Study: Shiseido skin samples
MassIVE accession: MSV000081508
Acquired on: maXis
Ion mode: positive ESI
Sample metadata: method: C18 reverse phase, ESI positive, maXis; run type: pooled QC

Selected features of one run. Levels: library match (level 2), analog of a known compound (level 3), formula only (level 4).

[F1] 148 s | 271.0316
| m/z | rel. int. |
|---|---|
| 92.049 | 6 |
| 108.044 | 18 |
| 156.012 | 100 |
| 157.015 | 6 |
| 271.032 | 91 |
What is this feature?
[M+H]+ of sulfamethizole (C9H10N4O2S2); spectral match. Cc1nnc(NS(=O)(=O)c2ccc(N)cc2)s1. Compound class: Benzenoids / Benzene and substituted derivatives.
Fragment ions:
m/z 92.049 C6H6N+ (piece *c1ccc(N)cc1)
m/z 108.044 C6H6NO+ loss of C3H5N3OS2
m/z 156.012 C6H6NO2S+ (piece *S(=O)(=O)c1ccc(N)cc1)
m/z 271.032 C9H11N4O2S2+ precursor

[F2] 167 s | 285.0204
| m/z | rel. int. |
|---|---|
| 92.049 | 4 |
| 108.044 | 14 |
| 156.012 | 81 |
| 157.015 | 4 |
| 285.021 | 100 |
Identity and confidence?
Sulfachloropyridazine, Nc1ccc(S(=O)(=O)Nc2ccc(Cl)nn2)cc1; C10H9ClN4O2S, [M+H]+. No standard was run. Likely class: Benzene and substituted derivatives.
Candidates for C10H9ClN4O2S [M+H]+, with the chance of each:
91% Sulfachloropyridazine, Nc1ccc(S(=O)(=O)Nc2ccc(Cl)nn2)cc1
4% Sulfaclozine, Nc1ccc(S(=O)(=O)Nc2cncc(Cl)n2)cc1
5% none of these
Fragment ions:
m/z 92.049 C6H6N+ (piece *c1ccc(N)cc1)
m/z 108.044 C6H6NO+ loss of C4H4ClN3OS
m/z 156.012 C6H6NO2S+ (piece *S(=O)(=O)c1ccc(N)cc1)
m/z 285.021 C10H10ClN4O2S+ precursor

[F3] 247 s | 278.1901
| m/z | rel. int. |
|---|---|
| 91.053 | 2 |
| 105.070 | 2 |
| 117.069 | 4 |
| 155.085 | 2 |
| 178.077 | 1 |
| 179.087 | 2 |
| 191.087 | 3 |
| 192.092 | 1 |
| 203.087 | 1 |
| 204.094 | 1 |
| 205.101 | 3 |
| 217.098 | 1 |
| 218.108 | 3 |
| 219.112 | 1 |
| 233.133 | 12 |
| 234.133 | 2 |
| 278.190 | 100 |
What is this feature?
Putatively Amitriptyline (C20H23N, [M+H]+): CN(C)CCC=C1c2ccccc2CCc2ccccc21. Compound class: Benzenoids / Dibenzocycloheptenes.
Fragment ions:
m/z 91.053 C7H7+ benzyl/tropylium
m/z 105.070 C8H9+ loss of C12H15N
m/z 117.069 C9H9+ loss of C11H15N
m/z 155.085 C12H11+ loss of C8H13N
m/z 179.087 C14H11+ loss of C6H13N
m/z 191.087 C15H11+ loss of C5H13N
m/z 205.101 C16H13+ (piece *C=C1c2ccccc2CCc2ccccc21)
m/z 233.133 C18H17+ loss of C2H7N
m/z 278.190 C20H24N+ precursor

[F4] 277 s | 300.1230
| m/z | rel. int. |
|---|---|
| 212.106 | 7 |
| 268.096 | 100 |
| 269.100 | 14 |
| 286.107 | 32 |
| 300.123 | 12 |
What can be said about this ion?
Likely formula C17H17NO4 ([M+H]+, ion C17H18NO4+). Likely class: Coumarins and derivatives.
Candidates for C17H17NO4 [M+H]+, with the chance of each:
20% COC(=O)c1cc2cc3c4c(c2oc1=O)CCCN4CCC3 (in silico)
80% none of these
Fragment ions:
m/z 212.106 C14H14NO+ loss of C3H4O3
m/z 268.096 C16H14NO3+ loss of CH4O
m/z 286.107 C16H16NO4+ loss of CH2
m/z 300.123 C17H18NO4+ precursor

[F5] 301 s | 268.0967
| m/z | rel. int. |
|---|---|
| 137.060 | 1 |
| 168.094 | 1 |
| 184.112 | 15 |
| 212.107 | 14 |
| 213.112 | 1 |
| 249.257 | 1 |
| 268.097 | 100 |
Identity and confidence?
Ion formula C16H14NO3+; adduct and structure open. Possibly formed in the source.
Fragment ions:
m/z 137.060 C8H9O2+ loss of C8H5NO
m/z 184.112 C13H14N+ loss of C3O3
m/z 212.107 C14H14NO+ loss of C2O2
m/z 268.097 C16H14NO3+ precursor

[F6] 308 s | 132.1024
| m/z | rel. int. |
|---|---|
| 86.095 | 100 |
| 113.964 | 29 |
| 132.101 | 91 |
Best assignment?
Likely formula C6H13NO2 ([M+H]+, ion C6H14NO2+). Likely class: Carboxylic acids and derivatives.
Candidates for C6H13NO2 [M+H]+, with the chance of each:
25% Leucine, CC(C)CC(N)C(=O)O
11% Isoleucine, CCC(C)C(N)C(=O)O
64% none of these
Fragment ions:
m/z 86.095 C5H12N+ loss of CH2O2
m/z 132.101 C6H14NO2+ precursor

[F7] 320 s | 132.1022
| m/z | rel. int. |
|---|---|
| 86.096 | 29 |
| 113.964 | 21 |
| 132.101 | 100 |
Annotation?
Likely formula C6H13NO2 ([M+H]+, ion C6H14NO2+). Likely class: Carboxylic acids and derivatives.
Candidates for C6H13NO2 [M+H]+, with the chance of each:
25% Leucine, CC(C)CC(N)C(=O)O
11% Isoleucine, CCC(C)C(N)C(=O)O
64% none of these
Fragment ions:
m/z 86.096 C5H12N+ loss of CH2O2
m/z 132.101 C6H14NO2+ precursor

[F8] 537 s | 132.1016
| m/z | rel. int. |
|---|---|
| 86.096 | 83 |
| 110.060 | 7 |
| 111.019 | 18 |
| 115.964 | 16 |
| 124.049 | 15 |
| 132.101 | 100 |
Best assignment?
Likely formula C6H13NO2 ([M+H]+, ion C6H14NO2+). Likely class: Carboxylic acids and derivatives.
Candidates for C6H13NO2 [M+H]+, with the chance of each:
27% Isoleucine, CCC(C)C(N)C(=O)O
5% Leucine, CC(C)CC(N)C(=O)O
68% none of these
Fragment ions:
m/z 86.096 C5H12N+ loss of CH2O2
m/z 132.101 C6H14NO2+ precursor

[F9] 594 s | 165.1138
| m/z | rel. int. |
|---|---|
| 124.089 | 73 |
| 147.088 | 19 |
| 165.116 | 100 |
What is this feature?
Ion formula C8H13N4+; adduct and structure open.
Fragment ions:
m/z 124.089 C6H10N3+ loss of C2H3N
m/z 165.116 C8H13N4+ precursor

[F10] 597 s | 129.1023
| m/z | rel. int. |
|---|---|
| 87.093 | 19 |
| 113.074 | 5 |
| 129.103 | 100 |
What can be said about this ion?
Likely formula C6H12N2O ([M+H]+, ion C6H13N2O+).
Fragment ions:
m/z 87.093 C4H11N2+ loss of C2H2O
m/z 129.103 C6H13N2O+ precursor
